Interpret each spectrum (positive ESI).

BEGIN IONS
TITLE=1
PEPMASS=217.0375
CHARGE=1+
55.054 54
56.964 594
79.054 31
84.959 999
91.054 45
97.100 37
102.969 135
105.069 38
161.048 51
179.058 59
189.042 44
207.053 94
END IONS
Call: Unassigned. Retention 555 s.

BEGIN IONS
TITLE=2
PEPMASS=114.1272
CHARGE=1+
55.017 39
55.054 999 C4H7+ (loss of C3H9N)
68.049 184
69.069 123 C5H9+ (loss of C2H7N)
70.065 63 C4H8N+ (loss of C3H8)
72.044 37
79.053 34
84.080 47 C5H10N+ (loss of C2H6)
86.059 35
86.071 66
97.100 35
114.127 170 precursor
END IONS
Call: The ion is C7H16N+. Retention 555 s.

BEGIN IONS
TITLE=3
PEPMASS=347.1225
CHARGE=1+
55.017 53 C3H3O+
81.069 45 C6H9+
86.095 42 C5H12N+
92.049 77 C6H6N+
120.044 69 C7H6NO+
138.054 318 C7H8NO2+
164.069 178 C9H10NO2+
166.049 238 C8H8NO3+
176.069 54 C10H10NO2+
182.080 217 C9H12NO3+
198.090 132 C13H12NO+
212.106 41 C14H14NO+
213.101 77 C13H13N2O+
214.087 49
226.085 379 C14H12NO2+
227.079 85 C13H11N2O2+
240.101 108 C15H14NO2+
241.096 446 C14H13N2O2+
242.105 36
255.111 102 C15H15N2O2+ (loss of C2H4O4)
256.096 87
258.109 48
259.106 78 C14H15N2O3+ (loss of C3H4O3)
267.111 80 C16H15N2O2+ (loss of CH4O4)
268.095 226 C16H14NO3+ (loss of CH5NO3)
269.091 215 C15H13N2O3+ (loss of C2H6O3)
283.106 160 C16H15N2O3+ (loss of CH2O2 + H2O)
284.090 38 C16H14NO4+ (loss of CH5NO2)
286.106 117 C16H16NO4+ (loss of CH3NO2)
287.101 475 C15H15N2O4+ (loss of C2H4O2)
291.988 39
301.117 318 C16H17N2O4+ (loss of CH2O2)
311.101 158 C17H15N2O4+ (loss of 2 H2O)
319.127 145 C16H19N2O5+ (loss of CO)
329.111 102 C17H17N2O5+ (loss of H2O)
347.122 999 precursor
END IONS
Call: Ion C17H19N2O6+, likely [M+H]+ of C17H18N2O6; structure open. Retention 561 s.

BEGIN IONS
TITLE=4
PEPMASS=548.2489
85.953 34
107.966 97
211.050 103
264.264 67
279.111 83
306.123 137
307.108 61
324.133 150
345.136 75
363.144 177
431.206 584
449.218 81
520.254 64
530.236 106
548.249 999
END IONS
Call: Unassigned. Retention 563 s.

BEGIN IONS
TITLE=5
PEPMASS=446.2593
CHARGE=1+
60.044 61 C2H6NO+
72.080 229 C4H10N+
73.046 146
83.060 95 C4H7N2+
84.044 283 C4H6NO+
86.096 127 C5H12N+
87.054 70 C3H7N2O+
91.057 270
101.070 703 C4H9N2O+
114.090 87 C6H12NO+
132.101 208 C6H14NO2+
159.112 999 C7H15N2O2+
167.054 142
168.055 39
187.107 243 C8H15N2O3+
196.143 61 C10H18N3O+
197.127 300 C10H17N2O2+
225.041 44
225.122 35
226.042 35
228.133 33
242.148 890 C11H20N3O3+
243.133 540 C11H19N2O4+
260.159 210 C11H22N3O4+
315.165 75 C13H23N4O5+
359.027 67
360.027 192
361.025 57
END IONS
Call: Ion C19H36N5O7+, likely [M+H]+ of C19H35N5O7; structure open. Class: Carboxylic acids and derivatives. Retention 568 s.
Possible structures for C19H35N5O7 [M+H]+ (probability): CC(C)CC(NC(=O)C(CCC(N)=O)NC(=O)C(NC(=O)C(N)CO)C(C)C)C(=O)O (in silico) 0.11; something else 0.89

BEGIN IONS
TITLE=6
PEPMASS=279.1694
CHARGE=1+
55.054 69 C4H7+
56.964 56
57.069 112 C4H9+
67.054 397 C5H7+
69.069 169 C5H9+
71.085 45 C5H11+
79.054 60 C6H7+
81.069 378 C6H9+
84.959 443
86.096 999 C5H12N+
93.069 112 C7H9+
95.085 329 C7H11+
98.975 83
102.970 51
107.085 91 C8H11+
109.100 182 C8H13+
112.990 94
120.080 62 C8H10N+
121.100 88 C9H13+
123.116 77 C9H15+
131.000 97
135.079 44 C9H11O+
135.116 58 C10H15+
137.132 54 C10H17+
149.023 293 C8H5O3+
158.927 88
173.011 99
176.938 50
177.005 72
186.922 53
191.022 51
219.018 61
219.055 84
232.927 100
250.937 64
251.950 78
END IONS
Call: Ion C15H23N2O3+, likely [M+H]+ of C15H22N2O3; structure open. Class: Carboxylic acids and derivatives. Retention 571 s.

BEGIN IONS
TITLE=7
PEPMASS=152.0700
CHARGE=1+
56.010 143
56.942 97
56.964 89
65.038 106 C5H5+ (loss of C3H5NO2)
68.057 65
69.982 200
71.951 158
79.054 148 C6H7+ (loss of C2H3NO2)
80.049 146 C5H6N+ (loss of C3H4O2)
82.064 130 C5H8N+ (loss of C3H2O2)
87.955 226
87.993 258
92.049 110 C6H6N+ (loss of C2H4O2)
94.065 101 C6H8N+ (loss of C2H2O2)
95.060 89
96.044 133 C5H6NO+ (loss of C3H4O)
96.080 187 C6H10N+ (loss of C2O2)
101.949 850
105.964 107
106.003 253
106.011 72
106.064 291 C7H8N+ (loss of CH2O2)
107.048 206 C7H7O+ (loss of CH3NO)
109.052 92
110.059 999 C6H8NO+ (loss of C2H2O)
119.960 276
120.019 166 C7H4O2+•
122.059 66 C7H8NO+ (loss of CH2O)
123.991 102
124.022 65
124.075 262 C7H10NO+ (loss of CO)
124.084 64
134.059 211 C8H8NO+ (loss of H2O)
137.971 148
142.001 75
152.070 511 precursor
END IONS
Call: The ion is C8H10NO2+. Retention 571 s.

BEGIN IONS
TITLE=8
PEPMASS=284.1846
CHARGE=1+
57.033 36
57.069 56 C4H9+
60.080 73 C3H10N+
81.069 36
84.959 80
85.028 999 C4H5O2+
88.075 55 C4H10NO+
95.085 148 C7H11+
123.079 58 C8H11O+
144.101 34
225.100 60
268.977 93
269.979 44
271.993 32
284.185 62 precursor
END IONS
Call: The ion is C15H26NO4+. Class: Fatty Acyls. Retention 578 s.

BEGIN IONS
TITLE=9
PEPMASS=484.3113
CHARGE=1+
84.080 239 C5H10N+
86.096 999 C5H12N+
107.966 73
129.101 271 C6H13N2O+
130.085 294 C6H12NO2+
147.112 451 C6H15N2O2+
197.128 94 C10H17N2O2+
242.185 41 C12H24N3O2+
256.905 39
260.195 110 C12H26N3O3+
484.311 371 precursor
END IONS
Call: The ion is C23H42N5O6+. Class: Polypeptides. Retention 587 s.

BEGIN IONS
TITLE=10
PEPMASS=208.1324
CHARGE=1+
79.054 43 C6H7+
84.959 35
106.064 611 C7H8N+
107.072 210 C7H9N+•
119.072 31
120.080 88 C8H10N+ (loss of C4H8O2)
134.096 38
162.127 999 C11H16N+ (loss of CH2O2)
180.138 96 C11H18NO+ (loss of CO)
190.122 198 C12H16NO+ (loss of H2O)
208.133 266 precursor
END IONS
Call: The ion is C12H18NO2+. Retention 587 s.

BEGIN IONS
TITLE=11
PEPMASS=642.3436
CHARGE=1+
70.064 640 C4H8N+
86.096 256 C5H12N+
107.966 34
127.086 53 C6H11N2O+
133.060 105 C4H9N2O3+
155.080 325 C7H11N2O2+
173.055 36
190.081 130 C6H12N3O4+
215.138 154 C10H19N2O3+
243.133 216
270.108 66 C12H12N7O+
287.134 999 C11H19N4O5+
400.218 51
END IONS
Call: Ion C28H48N7O10+, likely [M+H]+ of C28H47N7O10; structure open. Retention 596 s.

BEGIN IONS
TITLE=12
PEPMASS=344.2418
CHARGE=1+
62.060 51 C2H8NO+
73.046 58
81.069 83 C6H9+
84.080 52 C5H10N+
84.959 80
85.028 35
91.057 60
101.023 70 C4H5O3+
102.091 999 C5H12NO+
123.116 201 C9H15+
128.106 45 C7H14NO+
225.889 34
315.883 32
344.242 158 precursor
END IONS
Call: Ion C18H34NO5+, likely [M+H]+ of C18H33NO5; structure open. Retention 598 s.

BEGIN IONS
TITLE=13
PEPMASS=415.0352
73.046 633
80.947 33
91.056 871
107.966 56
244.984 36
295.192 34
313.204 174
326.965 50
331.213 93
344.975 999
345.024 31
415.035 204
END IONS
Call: Unassigned. Retention 599 s.

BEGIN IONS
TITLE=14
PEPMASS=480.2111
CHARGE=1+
70.064 42 C4H8N+
107.966 38
108.080 52 C7H10N+
152.069 126 C8H10NO2+
166.085 93 C9H12NO2+
194.080 388 C10H12NO3+
196.096 42 C10H14NO3+
213.099 40
225.101 81 C14H13N2O+
227.116 101 C14H15N2O+
239.117 56
267.112 361 C16H15N2O2+
268.096 32
282.111 68 C17H16NO3+
285.085 38
285.122 999 C16H17N2O3+
286.129 72
287.139 54
299.136 31
302.140 67
315.148 76
316.156 37
329.163 102 C22H21N2O+
343.143 49
357.158 418 C23H21N2O2+
375.169 204
385.152 57 C24H21N2O3+ (loss of C2H9NO3)
399.169 48
403.165 48
417.179 59 C25H25N2O4+ (loss of CH5NO2)
435.190 156 C25H27N2O5+ (loss of CH3NO)
463.187 57
480.211 243 precursor
END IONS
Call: Ion C26H30N3O6+, likely [M+H]+ of C26H29N3O6; structure open. Class: Tetrapyrroles and derivatives. Retention 600 s.
Possible structures for C26H29N3O6 [M+H]+ (probability): C=CC1=C(C)C(=Cc2[nH]c(Cc3[nH]c(C=O)c(C)c3CCC(=O)O)c(CCC(=O)O)c2C)NC1=O 0.11; C=CC1=C(C)C(=O)NC1=Cc1[nH]c(Cc2[nH]c(C=O)c(C)c2CCC(=O)O)c(CCC(=O)O)c1C 0.09; something else 0.80

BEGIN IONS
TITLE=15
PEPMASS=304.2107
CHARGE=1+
55.054 35
60.080 105 C3H10N+
83.085 30
85.028 999 C4H5O2+
97.100 43 C7H13+
103.038 41 C4H7O3+
125.095 57 C8H13O+
144.101 41 C7H14NO2+
145.049 62 C6H9O4+
304.211 207 precursor
END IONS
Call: Fragments are those of a acylcarnitine. Mass fits CAR 8:0;O, C15H29NO5, as [M+H]+. Only the carbons, unsaturation and extra oxygens of the chain are known. Retention 604 s.

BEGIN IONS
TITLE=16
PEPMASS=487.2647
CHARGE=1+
86.096 102 C5H12N+
107.966 188
110.070 999 C5H8N3+
138.066 76 C6H8N3O+
138.157 44
156.075 52 C6H10N3O2+
157.133 73 C8H17N2O+
251.148 52 C12H19N4O2+
285.134 85
303.144 343 C15H19N4O3+
304.176 93
309.985 45
322.186 143 C17H26N2O4+•
END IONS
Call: Ion C24H35N6O5+, likely [M+H]+ of C24H34N6O5; structure open. Class: Polypeptides. Retention 605 s.
Possible structures for C24H34N6O5 [M+H]+ (probability): CC(C)CC(NC(=O)C(C)N)C(=O)NC(Cc1cnc[nH]1)C(=O)NC(Cc1ccccc1)C(=O)O (in silico) 0.09; CCC(C)C(NC(=O)C(C)N)C(=O)NC(Cc1cnc[nH]1)C(=O)NC(Cc1ccccc1)C(=O)O (in silico) 0.07; something else 0.84

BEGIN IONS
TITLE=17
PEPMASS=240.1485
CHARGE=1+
56.964 34
57.069 31
84.959 40
91.054 24 C7H7+
93.056 21
106.064 292 C7H8N+
108.080 532 C7H10N+
116.049 105 C8H6N+
133.075 639 C8H9N2+
134.059 33
223.122 202 C15H15N2+ (loss of NH3)
226.041 39
240.148 999 precursor
END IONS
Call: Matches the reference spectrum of Ditolylguanidine. Formula C15H17N3, ion [M+H]+, structure Cc1ccccc1NC(=N)Nc1ccccc1C. Retention 610 s.

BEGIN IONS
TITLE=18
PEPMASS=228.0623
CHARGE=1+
56.964 214
67.054 66 C5H7+
68.006 40
69.069 39
70.065 999 C4H8N+
80.098 41
81.069 85 C6H9+
84.959 99
91.054 41 C7H7+
95.085 60
109.100 78
132.902 115
159.116 35
204.946 44
215.058 60
END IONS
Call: The ion is C11H11NNaO3+. Another ion of the same compound would help confirm this. Retention 617 s.

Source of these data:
Organism or sample type: Homo sapiens
Acquired on: Orbitrap Fusion Lumos
Method: C18 HSS T3, positive mode
Extract: cold ethanol protein precipitation
Material: plasma (NIST RM 8231 suite)
Group: suite 3 material B
Study: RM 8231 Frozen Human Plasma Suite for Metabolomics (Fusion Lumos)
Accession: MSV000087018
